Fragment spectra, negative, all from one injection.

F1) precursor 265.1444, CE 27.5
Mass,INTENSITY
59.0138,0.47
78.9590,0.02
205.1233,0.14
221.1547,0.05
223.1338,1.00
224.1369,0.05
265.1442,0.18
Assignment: The ion is C15H21O4-. Likely class: Prenol lipids. Confidence 1.00.
Annotated peaks: m/z 59.0138 C2H3O2- | m/z 205.1233 C13H17O2- (loss of C2H4O2) | m/z 221.1547 C14H21O2- (loss of CO2) | m/z 223.1338 C13H19O3- (loss of C2H2O) | m/z 265.1442 C15H21O4- (precursor)

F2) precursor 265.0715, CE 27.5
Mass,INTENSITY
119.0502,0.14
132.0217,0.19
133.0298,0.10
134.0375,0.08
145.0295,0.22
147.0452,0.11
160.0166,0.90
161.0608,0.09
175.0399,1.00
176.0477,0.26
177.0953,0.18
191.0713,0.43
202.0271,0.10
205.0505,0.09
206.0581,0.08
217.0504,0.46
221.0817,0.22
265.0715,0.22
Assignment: Ion C13H13O6-, likely [M-H]- of C13H14O6; structure open. Confidence 0.98.
Annotated peaks: m/z 119.0502 C8H7O- (loss of C5H6O5) | m/z 133.0298 C8H5O2- (loss of C5H8O4) | m/z 145.0295 C9H5O2- (loss of C4H8O4) | m/z 147.0452 C9H7O2- (loss of C4H6O4) | m/z 161.0608 C10H9O2- (loss of C3H4O4) | m/z 175.0399 C10H7O3- (loss of C3H6O3) | m/z 176.0477 C10H8O3-• | m/z 191.0713 C11H11O3- (loss of C2H2O3) | m/z 202.0271 C11H6O4-• | m/z 205.0505 C11H9O4- (loss of C2H4O2) | m/z 217.0504 C12H9O4- (loss of CH4O2) | m/z 221.0817 C12H13O4- (loss of CO2) | m/z 265.0715 C13H13O6- (precursor)

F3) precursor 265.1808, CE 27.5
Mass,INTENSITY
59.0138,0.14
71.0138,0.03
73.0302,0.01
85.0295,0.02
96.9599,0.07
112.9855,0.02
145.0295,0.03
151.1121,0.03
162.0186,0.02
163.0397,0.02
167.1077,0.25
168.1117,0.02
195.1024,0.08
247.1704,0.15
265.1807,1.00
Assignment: The ion is C16H25O3-. Likely class: Fatty Acyls. Confidence 1.00.
Annotated peaks: m/z 59.0138 C2H3O2- | m/z 71.0138 C3H3O2- (loss of C13H22O) | m/z 73.0302 C3H5O2- (loss of C13H20O) | m/z 85.0295 C4H5O2- (loss of C12H20O) | m/z 167.1077 C10H15O2- (loss of C6H10O) | m/z 195.1024 C11H15O3- (loss of C5H10) | m/z 247.1704 C16H23O2- (loss of H2O) | m/z 265.1807 C16H25O3- (precursor)

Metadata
Organism listed for the study: Sedum alfredii
Mass spectrometer: Q Exactive
Title: Reference metabolome of Sedum alfredii, several tissues, redundant spectra removed
